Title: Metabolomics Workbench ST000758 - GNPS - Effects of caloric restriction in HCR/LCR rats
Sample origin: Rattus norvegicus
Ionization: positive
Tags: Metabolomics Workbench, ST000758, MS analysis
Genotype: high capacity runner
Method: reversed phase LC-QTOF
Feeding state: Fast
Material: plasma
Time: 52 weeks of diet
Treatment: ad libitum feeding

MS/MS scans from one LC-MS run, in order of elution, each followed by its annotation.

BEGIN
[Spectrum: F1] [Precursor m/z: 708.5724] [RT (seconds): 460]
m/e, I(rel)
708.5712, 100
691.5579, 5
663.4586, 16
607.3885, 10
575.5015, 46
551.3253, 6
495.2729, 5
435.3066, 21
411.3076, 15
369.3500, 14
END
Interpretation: Not annotated.

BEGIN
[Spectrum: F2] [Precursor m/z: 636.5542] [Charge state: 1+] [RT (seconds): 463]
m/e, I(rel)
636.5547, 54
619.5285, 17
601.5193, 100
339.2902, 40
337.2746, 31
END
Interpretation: [M+NH4]+ of DG 18:1_18:2, C39H70O5 (rule-based lipid annotation).
Fragment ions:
636.5547: C39H74NO5+ (precursor)
619.5285: C39H71O5+ loss of NH3
601.5193: C39H69O4+ loss of H2O + NH3
339.2902: C21H39O3+
337.2746: C21H37O3+

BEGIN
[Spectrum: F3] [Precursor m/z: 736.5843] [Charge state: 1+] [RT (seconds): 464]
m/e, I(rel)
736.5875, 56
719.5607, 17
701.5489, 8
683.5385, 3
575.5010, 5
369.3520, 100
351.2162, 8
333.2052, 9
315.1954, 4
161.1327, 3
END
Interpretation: Likely formula C47H74O5 ([M+NH4]+, ion C47H78NO5+). Class: Steroids and steroid derivatives.
Fragment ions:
736.5875: C47H78NO5+ (precursor)
719.5607: C47H75O5+ loss of NH3
701.5489: C47H73O4+ loss of H2O + NH3
369.3520: C27H45+
351.2162: C20H31O5+
333.2052: C20H29O4+

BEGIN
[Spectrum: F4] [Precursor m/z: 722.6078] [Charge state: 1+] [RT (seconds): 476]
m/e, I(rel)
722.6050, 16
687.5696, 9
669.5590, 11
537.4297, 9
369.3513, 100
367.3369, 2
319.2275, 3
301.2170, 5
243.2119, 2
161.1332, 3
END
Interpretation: Lipid CE 20:4;O2 (C47H76O4, [M+NH4]+); chains and positions are not fixed.
Fragment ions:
722.6050: C47H80NO4+ (precursor)
687.5696: C47H75O3+ loss of H2O + NH3
669.5590: C47H73O2+ loss of 2 H2O + NH3
537.4297: C36H57O3+ loss of C11H23NO
369.3513: C27H45+
301.2170: C20H29O2+

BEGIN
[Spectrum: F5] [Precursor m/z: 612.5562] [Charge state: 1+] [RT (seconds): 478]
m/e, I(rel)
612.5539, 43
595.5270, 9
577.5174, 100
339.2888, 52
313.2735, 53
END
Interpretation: Lipid: DG 16:0_18:1 (C37H70O5, [M+NH4]+). Double-bond positions are not determined.
Fragment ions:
612.5539: C37H74NO5+ (precursor)
339.2888: C21H39O3+
313.2735: C19H37O3+

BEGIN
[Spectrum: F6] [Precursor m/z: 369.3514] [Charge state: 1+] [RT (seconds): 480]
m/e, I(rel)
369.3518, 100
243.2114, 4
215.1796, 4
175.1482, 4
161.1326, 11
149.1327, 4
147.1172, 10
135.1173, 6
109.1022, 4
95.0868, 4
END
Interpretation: Ion formula C27H45+; adduct and structure open. Class: Steroids and steroid derivatives.
Fragment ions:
369.3518: C27H45+ (precursor)
243.2114: C18H27+ loss of C9H18
215.1796: C16H23+ loss of C11H22
175.1482: C13H19+ loss of C14H26
161.1326: C12H17+
149.1327: C11H17+
147.1172: C11H15+
135.1173: C10H15+
109.1022: C8H13+
95.0868: C7H11+

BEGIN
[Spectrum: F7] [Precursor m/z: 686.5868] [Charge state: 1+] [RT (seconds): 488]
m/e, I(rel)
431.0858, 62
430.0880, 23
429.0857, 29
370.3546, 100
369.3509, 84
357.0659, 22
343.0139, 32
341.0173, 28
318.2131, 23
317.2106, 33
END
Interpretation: [M+NH4]+ of CE 20:6, C47H72O2 (rule-based lipid annotation).
Fragment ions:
369.3509: C27H45+

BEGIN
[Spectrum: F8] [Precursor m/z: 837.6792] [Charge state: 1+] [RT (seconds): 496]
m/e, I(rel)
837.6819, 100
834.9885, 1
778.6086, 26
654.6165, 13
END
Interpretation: Lipid SM 42:1;O2 (C47H95N2O6P, [M+Na]+); chains and positions are not fixed.
Fragment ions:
837.6819: C47H95N2NaO6P+ (precursor)
778.6086: C44H86NNaO6P+ loss of C3H9N
654.6165: C42H81NNaO2+ loss of C5H14NO4P

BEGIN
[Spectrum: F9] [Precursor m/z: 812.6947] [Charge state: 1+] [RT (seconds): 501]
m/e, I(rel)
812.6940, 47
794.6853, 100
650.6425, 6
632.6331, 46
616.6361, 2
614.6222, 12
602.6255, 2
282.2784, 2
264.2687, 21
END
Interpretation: Likely formula C48H93NO8 ([M+H]+, ion C48H94NO8+).
Fragment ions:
812.6940: C48H94NO8+ (precursor)
794.6853: C48H92NO7+ loss of H2O
632.6331: C42H82NO2+ loss of C6H12O6
614.6222: C42H80NO+ loss of C6H14O7
264.2687: C18H34N+

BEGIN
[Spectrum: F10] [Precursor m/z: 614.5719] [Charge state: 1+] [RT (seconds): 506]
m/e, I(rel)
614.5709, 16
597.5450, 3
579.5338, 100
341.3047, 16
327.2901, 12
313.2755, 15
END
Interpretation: Ion formula probably C37H76NO5+.
Fragment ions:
614.5709: C37H76NO5+ (precursor)
579.5338: C37H71O4+ loss of H2O + NH3
341.3047: C21H41O3+
327.2901: C20H39O3+
313.2755: C19H37O3+

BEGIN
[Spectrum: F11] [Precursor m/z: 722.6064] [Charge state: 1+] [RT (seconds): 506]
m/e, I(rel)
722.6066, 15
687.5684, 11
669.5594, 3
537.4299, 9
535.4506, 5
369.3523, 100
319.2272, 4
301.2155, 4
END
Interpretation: Lipid CE 20:4;O2 (C47H76O4, [M+NH4]+); chains and positions are not fixed.
Fragment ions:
722.6066: C47H80NO4+ (precursor)
537.4299: C36H57O3+ loss of C11H23NO
535.4506: C37H59O2+ loss of C10H21NO2
369.3523: C27H45+

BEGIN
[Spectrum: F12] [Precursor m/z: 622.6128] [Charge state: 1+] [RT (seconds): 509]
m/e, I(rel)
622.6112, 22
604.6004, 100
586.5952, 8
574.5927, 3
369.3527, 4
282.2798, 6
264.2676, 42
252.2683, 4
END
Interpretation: Fragments are those of a ceramide. Mass fits Cer 18:1;O2/22:0, C40H79NO3, as [M+H]+. Double-bond positions are not determined.
Fragment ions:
622.6112: C40H80NO3+ (precursor)
586.5952: C40H76NO+ loss of 2 H2O
282.2798: C18H36NO+
252.2683: C17H34N+

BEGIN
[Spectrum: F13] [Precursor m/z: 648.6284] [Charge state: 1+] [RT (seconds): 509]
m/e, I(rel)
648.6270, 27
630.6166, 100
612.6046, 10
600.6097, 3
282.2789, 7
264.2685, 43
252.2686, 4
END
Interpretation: Cer 18:1;O2/24:1, C42H81NO3, [M+H]+; ceramide by its class-specific fragments. Double-bond positions are not determined.
Fragment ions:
648.6270: C42H82NO3+ (precursor)
282.2789: C18H36NO+
264.2685: C18H34N+

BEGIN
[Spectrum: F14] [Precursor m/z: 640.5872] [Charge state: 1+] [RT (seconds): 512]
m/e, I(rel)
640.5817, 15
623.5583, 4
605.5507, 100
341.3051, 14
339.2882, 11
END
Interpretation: Likely formula C39H74O5 ([M+NH4]+, ion C39H78NO5+).
Fragment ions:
640.5817: C39H78NO5+ (precursor)
605.5507: C39H73O4+ loss of H2O + NH3
341.3051: C21H41O3+

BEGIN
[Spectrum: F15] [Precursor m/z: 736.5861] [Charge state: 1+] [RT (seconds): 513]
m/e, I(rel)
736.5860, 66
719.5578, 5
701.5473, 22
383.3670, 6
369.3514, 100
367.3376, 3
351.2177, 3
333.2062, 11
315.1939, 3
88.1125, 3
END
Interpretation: Likely formula C47H74O5 ([M+NH4]+, ion C47H78NO5+).
Fragment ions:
736.5860: C47H78NO5+ (precursor)
383.3670: C28H47+
369.3514: C27H45+
333.2062: C20H29O4+

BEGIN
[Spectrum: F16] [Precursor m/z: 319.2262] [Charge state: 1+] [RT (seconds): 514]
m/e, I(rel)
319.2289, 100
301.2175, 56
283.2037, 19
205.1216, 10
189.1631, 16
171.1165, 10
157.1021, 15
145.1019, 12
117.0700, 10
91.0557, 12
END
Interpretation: Ion formula C20H31O3+; adduct and structure open.
Fragment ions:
319.2289: C20H31O3+ (precursor)
301.2175: C20H29O2+ loss of H2O
171.1165: C13H15+ loss of C7H16O3
157.1021: C12H13+ loss of C8H18O3
145.1019: C11H13+ loss of C9H18O3
117.0700: C9H9+

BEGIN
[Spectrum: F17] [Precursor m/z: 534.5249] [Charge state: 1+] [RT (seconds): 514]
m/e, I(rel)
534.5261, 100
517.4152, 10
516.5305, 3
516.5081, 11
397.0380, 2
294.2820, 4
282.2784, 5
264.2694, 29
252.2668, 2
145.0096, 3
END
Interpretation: Fragments are those of a ceramide. Mass fits Cer 18:1;O2/17:0, C35H69NO3, as [M+H-H2O]+. Double-bond positions are not determined.
Fragment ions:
534.5261: C35H68NO2+ (precursor)
264.2694: C18H34N+

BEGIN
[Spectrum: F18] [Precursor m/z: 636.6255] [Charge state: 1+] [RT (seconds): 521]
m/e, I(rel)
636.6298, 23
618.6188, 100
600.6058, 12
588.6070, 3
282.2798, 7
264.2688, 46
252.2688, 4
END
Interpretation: Head-group and chain ions give ceramide: Cer 18:1;O2/23:0, C41H81NO3, [M+H]+.
Fragment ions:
636.6298: C41H82NO3+ (precursor)
618.6188: C41H80NO2+ loss of H2O
282.2798: C18H36NO+
264.2688: C18H34N+

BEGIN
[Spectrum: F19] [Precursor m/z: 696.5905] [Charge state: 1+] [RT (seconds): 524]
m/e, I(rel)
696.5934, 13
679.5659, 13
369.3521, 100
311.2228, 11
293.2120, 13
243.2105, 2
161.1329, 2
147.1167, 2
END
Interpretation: Likely formula C45H74O4 ([M+NH4]+, ion C45H78NO4+). Class: Steroids and steroid derivatives.
Fragment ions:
696.5934: C45H78NO4+ (precursor)
679.5659: C45H75O4+ loss of NH3
369.3521: C27H45+
311.2228: C18H31O4+
293.2120: C18H29O3+

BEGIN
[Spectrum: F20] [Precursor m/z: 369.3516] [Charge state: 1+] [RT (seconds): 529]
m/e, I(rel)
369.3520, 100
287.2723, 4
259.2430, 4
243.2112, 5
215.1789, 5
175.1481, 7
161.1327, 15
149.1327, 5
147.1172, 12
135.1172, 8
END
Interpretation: Ion formula C27H45+; adduct and structure open. Class: Steroids and steroid derivatives. May be an in-source fragment.
Fragment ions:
369.3520: C27H45+ (precursor)
259.2430: C19H31+ loss of C8H14
243.2112: C18H27+ loss of C9H18
215.1789: C16H23+ loss of C11H22
175.1481: C13H19+ loss of C14H26
161.1327: C12H17+
149.1327: C11H17+
147.1172: C11H15+
135.1172: C10H15+

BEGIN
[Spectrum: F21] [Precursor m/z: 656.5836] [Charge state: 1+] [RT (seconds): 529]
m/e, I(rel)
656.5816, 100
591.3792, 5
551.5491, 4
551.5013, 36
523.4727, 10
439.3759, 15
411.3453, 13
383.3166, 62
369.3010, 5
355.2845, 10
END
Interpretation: triacylglycerol; TG 36:0; C39H74O6; [M+NH4]+. Only the total of carbons and double bonds is known.
Fragment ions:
656.5816: C39H78NO6+ (precursor)
523.4727: C33H63O4+ loss of C6H15NO2
383.3166: C23H43O4+
369.3010: C22H41O4+
355.2845: C21H39O4+

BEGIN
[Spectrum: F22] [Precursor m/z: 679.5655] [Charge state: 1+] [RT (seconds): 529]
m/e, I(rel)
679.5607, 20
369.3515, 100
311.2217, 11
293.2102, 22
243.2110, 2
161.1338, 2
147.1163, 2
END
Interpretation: Ion formula C45H75O4+; adduct and structure open. Class: Steroids and steroid derivatives.
Fragment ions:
679.5607: C45H75O4+ (precursor)
369.3515: C27H45+
311.2217: C18H31O4+

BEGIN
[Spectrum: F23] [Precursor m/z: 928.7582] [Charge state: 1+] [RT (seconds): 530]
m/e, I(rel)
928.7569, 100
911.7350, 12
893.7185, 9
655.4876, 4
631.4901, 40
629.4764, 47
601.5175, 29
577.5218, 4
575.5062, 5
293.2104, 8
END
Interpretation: Ion formula C55H103NNaO8+; adduct and structure open. This ion alone may not settle the call.
Fragment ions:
928.7569: C55H103NNaO8+ (precursor)
911.7350: C55H100NaO8+ loss of NH3
631.4901: C37H68NaO6+
629.4764: C37H66NaO6+
577.5218: C37H69O4+
575.5062: C37H67O4+

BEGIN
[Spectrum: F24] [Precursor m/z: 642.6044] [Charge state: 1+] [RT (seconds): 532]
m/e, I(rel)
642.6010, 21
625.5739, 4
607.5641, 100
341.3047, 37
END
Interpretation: diacylglycerol; DG 18:0_18:0; C39H76O5; [M+NH4]+. The spectrum gives chain length, not branching or attachment site.
Fragment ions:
642.6010: C39H80NO5+ (precursor)
341.3047: C21H41O3+

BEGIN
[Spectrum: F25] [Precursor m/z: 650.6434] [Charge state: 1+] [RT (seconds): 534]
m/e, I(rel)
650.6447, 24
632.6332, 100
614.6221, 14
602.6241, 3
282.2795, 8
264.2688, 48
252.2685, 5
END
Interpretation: Head-group and chain ions give ceramide: Cer 18:1;O2/24:0, C42H83NO3, [M+H]+.
Fragment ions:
650.6447: C42H84NO3+ (precursor)
632.6332: C42H82NO2+ loss of H2O
614.6221: C42H80NO+ loss of 2 H2O
282.2795: C18H36NO+
264.2688: C18H34N+
252.2685: C17H34N+

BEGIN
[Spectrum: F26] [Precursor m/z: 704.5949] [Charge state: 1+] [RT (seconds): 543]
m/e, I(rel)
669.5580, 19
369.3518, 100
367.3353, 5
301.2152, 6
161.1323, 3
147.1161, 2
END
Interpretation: Lipid CE 20:5;O (C47H74O3, [M+NH4]+); chains and positions are not fixed.
Fragment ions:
369.3518: C27H45+
367.3353: C27H43+

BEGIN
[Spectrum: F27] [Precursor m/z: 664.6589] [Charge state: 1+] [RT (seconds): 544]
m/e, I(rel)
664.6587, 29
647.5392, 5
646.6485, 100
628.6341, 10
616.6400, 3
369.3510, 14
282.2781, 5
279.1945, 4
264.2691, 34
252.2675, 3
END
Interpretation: Cer 18:1;O2/25:0, C43H85NO3, [M+H]+; ceramide by its class-specific fragments. Double-bond positions are not determined.
Fragment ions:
664.6587: C43H86NO3+ (precursor)
646.6485: C43H84NO2+ loss of H2O
264.2691: C18H34N+

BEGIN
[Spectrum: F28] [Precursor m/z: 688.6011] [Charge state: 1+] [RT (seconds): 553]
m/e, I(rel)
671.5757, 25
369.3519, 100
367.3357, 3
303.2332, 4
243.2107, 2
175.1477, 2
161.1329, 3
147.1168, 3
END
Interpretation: Fragments are those of a cholesteryl ester. Mass fits CE 20:5, C47H74O2, as [M+NH4]+. Double-bond position and branching are not determined.
Fragment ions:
671.5757: C47H75O2+ loss of NH3
369.3519: C27H45+
303.2332: C20H31O2+

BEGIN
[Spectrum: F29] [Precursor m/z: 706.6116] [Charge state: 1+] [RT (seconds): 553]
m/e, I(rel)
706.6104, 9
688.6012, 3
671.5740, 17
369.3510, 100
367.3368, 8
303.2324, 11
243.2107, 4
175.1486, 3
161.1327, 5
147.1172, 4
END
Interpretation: Lipid CE 20:4;O (C47H76O3, [M+NH4]+); chains and positions are not fixed.
Fragment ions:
706.6104: C47H80NO3+ (precursor)
369.3510: C27H45+
367.3368: C27H43+
303.2324: C20H31O2+
243.2107: C18H27+
161.1327: C12H17+
147.1172: C11H15+

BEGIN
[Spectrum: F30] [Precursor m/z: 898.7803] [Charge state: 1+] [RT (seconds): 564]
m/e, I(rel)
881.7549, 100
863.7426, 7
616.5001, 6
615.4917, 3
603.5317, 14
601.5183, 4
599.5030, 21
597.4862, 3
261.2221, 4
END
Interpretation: Lipid: TG 54:5 (C57H100O6, [M+NH4]+).
Fragment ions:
601.5183: C39H69O4+
599.5030: C39H67O4+

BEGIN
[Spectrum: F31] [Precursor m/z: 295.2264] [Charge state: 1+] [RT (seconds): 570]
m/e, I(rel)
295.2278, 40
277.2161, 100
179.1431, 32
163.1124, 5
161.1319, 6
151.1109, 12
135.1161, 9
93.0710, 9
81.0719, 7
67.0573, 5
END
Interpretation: Ion formula C18H31O3+; adduct and structure open.
Fragment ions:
295.2278: C18H31O3+ (precursor)
277.2161: C18H29O2+ loss of H2O
179.1431: C12H19O+ loss of C6H12O2
163.1124: C11H15O+ loss of C7H16O2
93.0710: C7H9+

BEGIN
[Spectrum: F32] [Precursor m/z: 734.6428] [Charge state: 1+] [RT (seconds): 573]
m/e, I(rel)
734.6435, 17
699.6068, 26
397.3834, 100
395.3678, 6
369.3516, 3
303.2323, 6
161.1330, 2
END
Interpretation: Likely formula C49H80O3 ([M+NH4]+, ion C49H84NO3+). Class: Steroids and steroid derivatives.
Chance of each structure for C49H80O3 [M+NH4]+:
CCCCCC=CCC=CCC=CC=CC(O)CCCC(=O)OC1CCC2(C)C(=CCC3C2CCC2(C)C(C(C)CCC(CC)C(C)C)CCC32)C1 (in silico) 6%
CCCCCC(O)C=CC=CCC=CCC=CCCCC(=O)OC1CCC2(C)C(=CCC3C2CCC2(C)C(C(C)CCC(CC)C(C)C)CCC32)C1 (in silico) 4%
none of these 90%
Fragment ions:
734.6435: C49H84NO3+ (precursor)
699.6068: C49H79O2+ loss of H2O + NH3
397.3834: C29H49+
395.3678: C29H47+
303.2323: C20H31O2+

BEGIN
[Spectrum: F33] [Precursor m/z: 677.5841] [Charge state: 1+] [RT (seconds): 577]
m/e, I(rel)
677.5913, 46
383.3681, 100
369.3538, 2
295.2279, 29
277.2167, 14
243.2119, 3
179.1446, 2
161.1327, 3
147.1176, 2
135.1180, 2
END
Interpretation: Likely formula C46H76O3 ([M+H]+, ion C46H77O3+).
Chance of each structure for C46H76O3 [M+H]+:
CCCCCc1oc(CCCCCCC(=O)OC2CCC3(C)C(=CCC4C3CCC3(C)C(C(C)CCCCC(C)C)CCC43)C2)c(C)c1C (in silico) 7%
CCCCCC(=O)C=CC=CCCCCCCCC(=O)OC1CCC2(C)C(=CCC3C2CCC2(C)C(C(C)CCCCC(C)C)CCC32)C1 (in silico) 3%
none of these 90%
Fragment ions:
677.5913: C46H77O3+ (precursor)
383.3681: C28H47+
295.2279: C18H31O3+
277.2167: C18H29O2+

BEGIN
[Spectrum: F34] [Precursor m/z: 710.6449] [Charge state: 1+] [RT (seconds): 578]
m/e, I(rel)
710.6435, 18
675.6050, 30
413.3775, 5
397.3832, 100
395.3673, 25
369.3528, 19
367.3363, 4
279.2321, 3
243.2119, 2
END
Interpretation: Likely formula C47H80O3 ([M+NH4]+, ion C47H84NO3+). Class: Steroids and steroid derivatives.
Chance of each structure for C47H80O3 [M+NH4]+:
CCC=CCC=CCC=CCCCCCCCC(=O)OC1(O)CCCC2CCC3C4CCC(C(C)CCC(CC)C(C)C)C4(C)CCC3C21C 7%
CCCCCC=CC=CC(O)CCCCCCCC(=O)OC1CCC2(C)C(=CCC3C2CCC2(C)C(C(C)CCC(CC)C(C)C)CCC32)C1 (in silico) 6%
CCCCCC(O)C=CC=CCCCCCCCC(=O)OC1CCC2(C)C(=CCC3C2CCC2(C)C(C(C)CCC(CC)C(C)C)CCC32)C1 (in silico) 5%
CCCCCC1OC1CC=CCCCCCCCC(=O)OC1CCC2(C)C(=CCC3C2CCC2(C)C(C(C)CCC(CC)C(C)C)CCC32)C1 (in silico) 4%
none of these 78%
Fragment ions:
710.6435: C47H84NO3+ (precursor)
413.3775: C29H49O+
397.3832: C29H49+
395.3673: C29H47+
369.3528: C27H45+
367.3363: C27H43+

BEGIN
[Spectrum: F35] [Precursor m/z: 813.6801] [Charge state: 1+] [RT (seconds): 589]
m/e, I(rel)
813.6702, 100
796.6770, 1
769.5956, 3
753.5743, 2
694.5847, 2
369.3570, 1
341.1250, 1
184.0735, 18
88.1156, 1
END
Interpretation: SM 42:2;O2, C47H93N2O6P, [M+H]+; sphingomyelin by its class-specific fragments.
Fragment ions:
184.0735: C5H15NO4P+

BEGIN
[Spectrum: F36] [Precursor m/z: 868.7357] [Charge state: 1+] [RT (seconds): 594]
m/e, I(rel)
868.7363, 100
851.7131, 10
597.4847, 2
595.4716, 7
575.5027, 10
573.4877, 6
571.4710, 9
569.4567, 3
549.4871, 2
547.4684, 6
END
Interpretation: Lipid: TG 52:6 (C55H94O6, [M+NH4]+).
Fragment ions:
868.7363: C55H98NO6+ (precursor)
851.7131: C55H95O6+ loss of NH3
595.4716: C39H63O4+
575.5027: C37H67O4+
573.4877: C37H65O4+
571.4710: C37H63O4+
569.4567: C37H61O4+
549.4871: C35H65O4+

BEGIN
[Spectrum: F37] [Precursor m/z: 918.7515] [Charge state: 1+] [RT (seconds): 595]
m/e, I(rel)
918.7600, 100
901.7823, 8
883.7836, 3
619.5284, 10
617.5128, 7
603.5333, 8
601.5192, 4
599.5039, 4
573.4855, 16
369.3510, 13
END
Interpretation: triacylglycerol; TG 56:9; C59H96O6; [M+NH4]+. Sum composition; the individual chains are not resolved.
Fragment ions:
918.7600: C59H100NO6+ (precursor)
619.5284: C39H71O5+
617.5128: C39H69O5+
603.5333: C39H71O4+
601.5192: C39H69O4+
599.5039: C39H67O4+
369.3510: C27H45+

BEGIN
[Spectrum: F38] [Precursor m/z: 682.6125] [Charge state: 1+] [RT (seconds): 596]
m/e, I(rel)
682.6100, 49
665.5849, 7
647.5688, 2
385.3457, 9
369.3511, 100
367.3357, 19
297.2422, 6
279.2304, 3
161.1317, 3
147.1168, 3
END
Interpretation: Lipid CE 18:2;O (C45H76O3, [M+NH4]+); chains and positions are not fixed.
Fragment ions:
682.6100: C45H80NO3+ (precursor)
385.3457: C27H45O+
369.3511: C27H45+
367.3357: C27H43+
297.2422: C18H33O3+
